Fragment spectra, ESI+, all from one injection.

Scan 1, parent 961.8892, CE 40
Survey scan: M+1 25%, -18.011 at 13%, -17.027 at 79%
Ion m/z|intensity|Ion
690.6371|40|
689.6365|43|C44H83NO4+•
662.6082|79|
661.6056|100|C42H79NO4+•
660.6008|39|
578.5161|31|C36H68NO4+
577.5115|39|C36H67NO4+•
109.1019|36|C8H13+
102.1283|94|C6H16N+
97.1019|35|C7H13+
96.0896|33|
95.0863|92|C7H11+
93.0706|36|C7H9+
83.0863|55|C6H11+
81.0707|92|C6H9+
79.0550|35|C6H7+
69.0708|86|C5H9+
67.0551|84|C5H7+
Call: Ion formula C60H117N2O6+; adduct and structure open. This ion alone may not settle the call. (p = 0.97). Eluted at 11.6 min.

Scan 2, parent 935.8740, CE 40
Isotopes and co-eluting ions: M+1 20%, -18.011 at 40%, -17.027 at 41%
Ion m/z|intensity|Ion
662.6111|51|C42H80NO4+
661.6048|50|C42H79NO4+•
636.5913|50|
635.5899|53|
634.5840|37|
607.5580|26|
579.5249|34|
551.4957|33|
109.1018|28|C8H13+
102.1284|100|C6H16N+
97.1019|30|C7H13+
95.0862|70|C7H11+
85.1018|28|C6H13+
83.0863|45|C6H11+
81.0707|71|C6H9+
71.0864|38|C5H11+
69.0708|71|C5H9+
67.0551|62|C5H7+
Call: Ion formula C58H115N2O6+; adduct and structure open. This ion alone may not settle the call. (p = 0.97). Eluted at 11.6 min.

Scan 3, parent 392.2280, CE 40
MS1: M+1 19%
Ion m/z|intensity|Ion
149.0237|4|
113.0602|100|C6H9O2+
69.0344|10|C4H5O+
Call: Ion C18H34NO8+, likely [M+NH4]+ of C18H30O8; structure open. (p = 0.98). Eluted at 11.6 min.
Possible structures for C18H30O8 [M+NH4]+ (probability): C=C(C)C(=O)OCCOCCOCCOCCOCCOC(=O)C(=C)C 53%; other 47%

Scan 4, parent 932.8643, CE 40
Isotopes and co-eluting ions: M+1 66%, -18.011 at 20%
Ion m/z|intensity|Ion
687.6302|26|
661.6135|30|
659.5983|78|
633.5829|100|
631.5675|33|
605.5515|51|
577.5200|53|
549.4888|50|
109.1017|24|C8H13+
97.1018|23|C7H13+
95.0862|60|C7H11+
93.0706|17|C7H9+
85.1020|16|C6H13+
83.0863|39|C6H11+
81.0707|58|C6H9+
71.0864|28|C5H11+
69.0708|55|C5H9+
67.0551|51|C5H7+
Call: Lipid: TG 56:2 (C59H110O6, [M+NH4]+). Eluted at 11.6 min.

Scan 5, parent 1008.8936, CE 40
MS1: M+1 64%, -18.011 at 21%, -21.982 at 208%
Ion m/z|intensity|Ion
709.6157|36|C47H81O4+
687.6295|97|
685.6141|42|
659.5983|35|
131.0856|29|C10H11+
121.1016|42|C9H13+
119.0860|33|C9H11+
109.1018|34|C8H13+
107.0861|33|C8H11+
105.0704|43|C8H9+
97.1019|28|C7H13+
95.0863|81|C7H11+
93.0706|60|C7H9+
91.0550|74|C7H7+
88.1129|75|
83.0863|40|C6H11+
81.0707|100|C6H9+
79.0551|67|C6H7+
Call: Ion formula C65H118NO6+; adduct and structure open. Likely class: Glycerolipids. (p = 0.99). Eluted at 11.6 min.

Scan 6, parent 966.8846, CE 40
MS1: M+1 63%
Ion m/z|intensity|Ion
681.5791|27|
667.6074|26|C45H79O3+
621.6116|28|
620.6083|29|
617.5905|35|C41H77O3+
615.5715|26|
563.5399|28|
97.1020|55|C7H13+
95.0862|54|C7H11+
93.0706|31|C7H9+
91.0549|33|C7H7+
85.1021|66|C6H13+
83.0864|70|C6H11+
81.0707|64|C6H9+
79.0551|36|C6H7+
71.0864|90|C5H11+
69.0708|100|C5H9+
67.0552|58|C5H7+
Call: Ion formula C63H116NO5+; adduct and structure open. This ion alone may not settle the call. (p = 0.91). Eluted at 11.7 min.

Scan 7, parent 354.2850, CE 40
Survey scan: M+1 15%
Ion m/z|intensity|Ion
175.1334|4|
163.1333|4|
119.0709|4|C5H11O3+
103.0760|100|C5H11O2+
101.0969|2|
89.0604|3|
87.0449|13|C4H7O2+
83.0862|3|
59.0501|36|C3H7O+
57.0708|7|C4H9+
55.0552|3|
Call: Ion C17H40NO6+, likely [M+NH4]+ of C17H36O6; structure open. Likely class: Organooxygen compounds. (p = 0.95). Eluted at 11.7 min.
Possible structures for C17H36O6 [M+NH4]+ (probability): CCCCOCCOCCOCOCCOCCOCCCC 38%; other 62%

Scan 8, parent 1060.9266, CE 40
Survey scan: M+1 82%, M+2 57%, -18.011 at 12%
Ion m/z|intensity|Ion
761.6487|35|C51H85O4+
713.6447|58|
687.6299|94|
677.5540|27|C45H73O4+
135.1171|26|C10H15+
131.0861|31|C10H11+
121.1016|41|C9H13+
119.0856|24|C9H11+
109.1018|31|C8H13+
107.0860|35|C8H11+
105.0704|34|C8H9+
97.1019|24|C7H13+
95.0862|89|C7H11+
93.0706|52|C7H9+
91.0550|79|C7H7+
83.0863|51|C6H11+
81.0707|100|C6H9+
79.0550|71|C6H7+
Call: Ion C69H122NO6+, likely [M+NH4]+ of C69H118O6; structure open. Likely class: Glycerolipids. (p = 0.91). Eluted at 11.7 min.

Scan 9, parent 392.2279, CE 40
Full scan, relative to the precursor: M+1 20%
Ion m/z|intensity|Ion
301.8006|3|
150.0269|2|
149.0237|3|
113.0602|100|C6H9O2+
69.0343|11|C4H5O+
Call: Ion C18H34NO8+, likely [M+NH4]+ of C18H30O8; structure open. (p = 0.98). Eluted at 11.7 min.
Possible structures for C18H30O8 [M+NH4]+ (probability): C=C(C)C(=O)OCCOCCOCCOCCOCCOC(=O)C(=C)C 53%; other 47%

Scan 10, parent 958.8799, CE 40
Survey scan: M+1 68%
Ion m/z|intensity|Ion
687.6296|86|
685.6127|23|
659.5983|100|
631.5668|19|
603.5349|26|
575.5042|52|
547.4743|20|C35H63O4+
135.1172|19|C10H15+
121.1016|26|C9H13+
109.1017|25|C8H13+
97.1019|25|C7H13+
95.0863|61|C7H11+
93.0707|28|C7H9+
83.0863|43|C6H11+
81.0707|68|C6H9+
79.0551|24|C6H7+
69.0708|57|C5H9+
67.0551|62|C5H7+
Call: Level 3: TG 58:3 | C61H112O6 | [M+NH4]+. Eluted at 11.7 min.

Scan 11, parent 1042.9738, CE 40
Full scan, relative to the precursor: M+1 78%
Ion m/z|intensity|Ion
102.1283|100|
85.1020|13|C6H13+
74.0973|2|
Call: Ion formula C67H128NO6+; adduct and structure open. Likely class: Glycerolipids. (p = 0.90). Eluted at 11.7 min.

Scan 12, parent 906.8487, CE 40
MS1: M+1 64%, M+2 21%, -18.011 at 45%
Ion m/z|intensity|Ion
635.5991|59|
633.5829|69|
607.5669|75|
605.5518|100|
579.5358|31|
577.5209|49|C37H69O4+
549.4891|28|
521.4578|29|
121.1016|22|C9H13+
109.1017|30|C8H13+
97.1019|26|C7H13+
95.0863|76|C7H11+
85.1020|34|C6H13+
83.0863|42|C6H11+
81.0707|71|C6H9+
71.0864|65|C5H11+
69.0708|52|C5H9+
67.0551|58|C5H7+
Call: Lipid: TG 54:1 (C57H108O6, [M+NH4]+). Eluted at 11.8 min.

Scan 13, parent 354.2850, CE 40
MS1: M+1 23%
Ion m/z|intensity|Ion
301.7951|3|
175.1339|3|
163.1337|3|
119.0710|3|
103.0760|100|C5H11O2+
101.0965|3|
87.0449|13|C4H7O2+
83.0863|2|
59.0500|36|C3H7O+
57.0710|7|C4H9+
Call: Ion C17H40NO6+, likely [M+NH4]+ of C17H36O6; structure open. Likely class: Organooxygen compounds. (p = 0.95). Eluted at 11.8 min.
Possible structures for C17H36O6 [M+NH4]+ (probability): CCCCOCCOCCOCOCCOCCOCCCC 38%; other 62%

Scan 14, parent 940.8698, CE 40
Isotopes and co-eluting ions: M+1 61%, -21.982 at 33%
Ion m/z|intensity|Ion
683.5966|21|
657.5820|34|
639.5681|16|
619.6021|19|
593.5876|38|
591.5744|24|C39H75O3+
565.5564|23|
105.0706|16|C8H9+
95.0862|40|C7H11+
93.0705|26|C7H9+
91.0551|24|C7H7+
85.1020|61|C6H13+
83.0864|16|C6H11+
81.0707|46|C6H9+
79.0551|22|C6H7+
71.0864|100|C5H11+
69.0708|30|C5H9+
67.0551|45|C5H7+
Call: Ion formula C61H114NO5+; adduct and structure open. This ion alone may not settle the call. (p = 0.96). Eluted at 11.8 min.

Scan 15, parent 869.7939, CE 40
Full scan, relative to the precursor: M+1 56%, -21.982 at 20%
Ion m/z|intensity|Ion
869.7949|100|C55H106NaO5+ (precursor)
465.7958|2|
301.7903|2|
246.1925|2|
182.2168|1|
85.1021|2|C6H13+
83.0864|3|C6H11+
71.0864|7|C5H11+
69.0711|4|C5H9+
68.9419|2|
Call: Best ion formula, uncertain: C55H106NaO5+. Eluted at 11.8 min.

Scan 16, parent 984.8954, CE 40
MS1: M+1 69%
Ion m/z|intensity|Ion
713.6456|37|
687.6294|71|
685.6143|60|
601.5203|27|
573.4883|21|
135.1172|20|C10H15+
121.1017|33|C9H13+
109.1017|34|C8H13+
107.0861|22|C8H11+
97.1019|25|C7H13+
95.0863|82|C7H11+
93.0706|38|C7H9+
91.0550|20|C7H7+
83.0863|43|C6H11+
81.0707|100|C6H9+
79.0551|39|C6H7+
71.0864|19|C5H11+
69.0708|53|C5H9+
Call: triacylglycerol; TG 60:4; C63H114O6; [M+NH4]+. Eluted at 11.8 min.

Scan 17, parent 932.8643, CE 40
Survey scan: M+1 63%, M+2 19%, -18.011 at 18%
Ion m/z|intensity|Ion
661.6139|100|
659.5988|22|
633.5824|55|
631.5679|17|C41H75O4+
575.5038|16|
549.4878|18|
547.4733|31|
121.1016|23|C9H13+
109.1017|18|C8H13+
97.1018|17|C7H13+
95.0862|47|C7H11+
93.0707|23|C7H9+
83.0863|31|C6H11+
81.0707|54|C6H9+
79.0550|20|C6H7+
71.0864|22|C5H11+
69.0707|39|C5H9+
67.0551|50|C5H7+
Call: [M+NH4]+ of TG 56:2, C59H110O6 (rule-based lipid annotation). Eluted at 11.8 min.

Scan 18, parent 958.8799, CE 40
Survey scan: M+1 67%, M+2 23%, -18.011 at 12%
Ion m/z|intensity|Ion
687.6296|96|
685.6140|23|
661.6140|78|
659.5982|70|
575.5040|45|
547.4729|30|
135.1170|24|C10H15+
121.1016|40|C9H13+
109.1017|31|C8H13+
97.1018|34|C7H13+
95.0862|91|C7H11+
93.0705|41|C7H9+
83.0863|49|C6H11+
81.0707|100|C6H9+
79.0550|45|C6H7+
71.0864|30|C5H11+
69.0707|69|C5H9+
67.0551|91|C5H7+
Call: Level 3: TG 58:3 | C61H112O6 | [M+NH4]+. Eluted at 11.8 min.

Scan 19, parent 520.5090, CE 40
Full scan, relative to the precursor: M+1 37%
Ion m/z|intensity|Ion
520.5090|100|C34H66NO2+ (precursor)
502.4989|59|
280.2643|41|C18H34NO+
264.2689|95|
121.1022|10|C9H13+
102.1286|20|C6H16N+
97.1022|13|C7H13+
95.0863|23|C7H11+
93.0706|21|C7H9+
83.0864|12|C6H11+
82.0659|18|C5H8N+
81.0707|21|C6H9+
79.0551|20|C6H7+
71.0865|9|C5H11+
69.0708|25|C5H9+
67.0551|32|C5H7+
57.0708|20|C4H9+
55.0552|33|C4H7+
Call: Cer 18:1;O2/16:0, C34H67NO3, [M+H-H2O]+; ceramide by its class-specific fragments. Eluted at 11.8 min.

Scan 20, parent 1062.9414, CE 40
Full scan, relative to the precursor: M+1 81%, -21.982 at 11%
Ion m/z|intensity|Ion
763.6619|52|
713.6457|24|
653.5503|25|
135.1172|27|C10H15+
131.0858|27|C10H11+
121.1016|38|C9H13+
119.0860|27|C9H11+
109.1017|34|C8H13+
107.0861|31|C8H11+
105.0705|34|C8H9+
97.1018|24|C7H13+
95.0863|88|C7H11+
93.0705|56|C7H9+
91.0549|61|C7H7+
88.1128|23|
83.0863|39|C6H11+
81.0707|100|C6H9+
79.0550|56|C6H7+
Call: Ion formula C69H124NO6+; adduct and structure open. Likely class: Glycerolipids. (p = 0.93). Eluted at 11.8 min.

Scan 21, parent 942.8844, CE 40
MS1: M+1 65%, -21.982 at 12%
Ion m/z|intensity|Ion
671.6332|34|
669.6201|21|C45H81O3+
657.5806|38|
643.6034|62|
591.5720|26|
589.5567|59|
563.5414|57|
109.1018|22|C8H13+
97.1018|52|C7H13+
95.0863|47|C7H11+
93.0706|21|C7H9+
85.1020|44|C6H13+
83.0863|64|C6H11+
81.0707|52|C6H9+
79.0551|22|C6H7+
71.0864|72|C5H11+
69.0708|100|C5H9+
67.0551|46|C5H7+
Call: Ion formula C61H116NO5+; adduct and structure open. This ion alone may not settle the call. (p = 0.97). Eluted at 11.9 min.

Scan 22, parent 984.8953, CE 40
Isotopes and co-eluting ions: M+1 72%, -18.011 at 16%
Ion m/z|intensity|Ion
687.6292|87|
685.6140|33|
661.6140|100|
601.5192|30|
573.4886|34|
135.1170|26|C10H15+
121.1015|40|C9H13+
109.1017|34|C8H13+
107.0861|28|C8H11+
97.1018|26|C7H13+
95.0862|89|C7H11+
93.0706|59|C7H9+
91.0549|35|C7H7+
83.0863|42|C6H11+
81.0707|99|C6H9+
79.0550|57|C6H7+
71.0864|29|C5H11+
69.0707|56|C5H9+
Call: triacylglycerol; TG 60:4; C63H114O6; [M+NH4]+. Eluted at 11.9 min.

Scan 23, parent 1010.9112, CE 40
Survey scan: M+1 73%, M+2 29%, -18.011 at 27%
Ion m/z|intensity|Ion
711.6321|22|C47H83O4+
687.6292|100|
627.5350|21|
599.5043|20|
271.2425|14|
135.1171|16|C10H15+
121.1016|29|C9H13+
109.1018|22|C8H13+
107.0861|23|C8H11+
105.0706|17|C8H9+
97.1019|17|C7H13+
95.0862|55|C7H11+
93.0706|46|C7H9+
91.0550|32|C7H7+
83.0863|28|C6H11+
81.0707|63|C6H9+
79.0551|47|C6H7+
71.0864|15|C5H11+
Call: [M+NH4]+ of TG 62:5, C65H116O6 (rule-based lipid annotation). Eluted at 11.9 min.

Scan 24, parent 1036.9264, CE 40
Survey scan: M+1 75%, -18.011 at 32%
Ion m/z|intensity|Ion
737.6450|36|
715.6607|28|
713.6445|47|
687.6294|32|
625.5193|24|
131.0857|24|C10H11+
121.1016|39|C9H13+
119.0858|25|C9H11+
109.1017|33|C8H13+
107.0861|27|C8H11+
105.0704|41|C8H9+
97.1018|26|C7H13+
95.0862|83|C7H11+
93.0706|62|C7H9+
91.0550|67|C7H7+
83.0863|38|C6H11+
81.0707|100|C6H9+
79.0550|60|C6H7+
Call: Best ion formula, uncertain: C67H122NO6+. Eluted at 11.9 min.

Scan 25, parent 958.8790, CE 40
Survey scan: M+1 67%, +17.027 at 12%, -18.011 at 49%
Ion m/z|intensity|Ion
689.6444|50|
687.6294|52|
661.6142|76|
659.5980|54|
635.5977|45|
573.4883|31|
121.1015|35|C9H13+
109.1017|38|C8H13+
107.0861|25|C8H11+
97.1018|28|C7H13+
95.0862|89|C7H11+
93.0706|54|C7H9+
83.0863|41|C6H11+
81.0707|100|C6H9+
79.0551|46|C6H7+
71.0864|41|C5H11+
69.0708|56|C5H9+
67.0551|96|C5H7+
Call: Level 3: TG 58:3 | C61H112O6 | [M+NH4]+. Eluted at 11.9 min.

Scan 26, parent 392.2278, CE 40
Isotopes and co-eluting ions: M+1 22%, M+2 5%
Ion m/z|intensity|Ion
149.0241|3|
113.0602|100|C6H9O2+
69.0344|10|C4H5O+
Call: Ion C18H34NO8+, likely [M+NH4]+ of C18H30O8; structure open. (p = 0.98). Eluted at 11.9 min.
Possible structures for C18H30O8 [M+NH4]+ (probability): C=C(C)C(=O)OCCOCCOCCOCCOCCOC(=O)C(=C)C 53%; other 47%

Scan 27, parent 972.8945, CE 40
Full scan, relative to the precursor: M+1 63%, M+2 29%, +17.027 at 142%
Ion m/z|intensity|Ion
701.6454|96|
687.6293|31|
675.6298|64|
673.6141|74|
575.5041|40|
573.4890|22|
135.1173|25|C10H15+
121.1016|42|C9H13+
109.1018|36|C8H13+
97.1019|36|C7H13+
95.0862|91|C7H11+
93.0707|45|C7H9+
83.0864|52|C6H11+
81.0707|100|C6H9+
79.0551|44|C6H7+
74.0973|31|
71.0864|23|C5H11+
69.0708|74|C5H9+
Call: Ion formula C62H118NO6+; adduct and structure open. Likely class: Glycerolipids. (p = 0.98). Eluted at 11.9 min.

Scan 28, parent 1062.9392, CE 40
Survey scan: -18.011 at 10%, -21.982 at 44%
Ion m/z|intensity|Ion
763.6620|29|
715.6619|76|
713.6443|31|
689.6465|61|C45H85O4+
687.6290|30|
651.5361|55|
131.0860|36|C10H11+
121.1018|33|C9H13+
109.1019|35|C8H13+
105.0705|44|C8H9+
97.1020|31|C7H13+
95.0863|88|C7H11+
93.0707|60|C7H9+
91.0550|83|C7H7+
88.1129|61|
83.0864|44|C6H11+
81.0708|100|C6H9+
79.0551|64|C6H7+
Call: Ion formula C69H124NO6+; adduct and structure open. Likely class: Glycerolipids. (p = 0.93). Eluted at 11.9 min.

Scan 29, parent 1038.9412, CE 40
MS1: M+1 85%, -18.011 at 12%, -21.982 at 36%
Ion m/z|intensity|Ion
741.6768|21|
739.6606|96|
713.6450|69|
711.6301|20|
657.5835|16|
631.5664|17|
629.5514|78|
135.1171|22|C10H15+
121.1016|33|C9H13+
109.1017|38|C8H13+
107.0860|27|C8H11+
97.1019|24|C7H13+
95.0862|90|C7H11+
93.0706|42|C7H9+
91.0549|21|C7H7+
83.0863|42|C6H11+
81.0707|100|C6H9+
79.0550|41|C6H7+
Call: Ion C67H124NO6+, likely [M+NH4]+ of C67H120O6; structure open. Likely class: Glycerolipids. (p = 0.97). Eluted at 11.9 min.

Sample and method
Source: Homo sapiens
Mass spectrometer: Thermo Q Exactive HF hybrid Orbitrap
Study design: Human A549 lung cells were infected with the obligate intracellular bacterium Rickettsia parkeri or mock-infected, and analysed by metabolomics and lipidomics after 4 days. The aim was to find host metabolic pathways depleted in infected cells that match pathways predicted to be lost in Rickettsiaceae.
Sample: strain: A549; material: A549 cells; treatment: mock infection (DMEM only); time: 4 days
Dataset: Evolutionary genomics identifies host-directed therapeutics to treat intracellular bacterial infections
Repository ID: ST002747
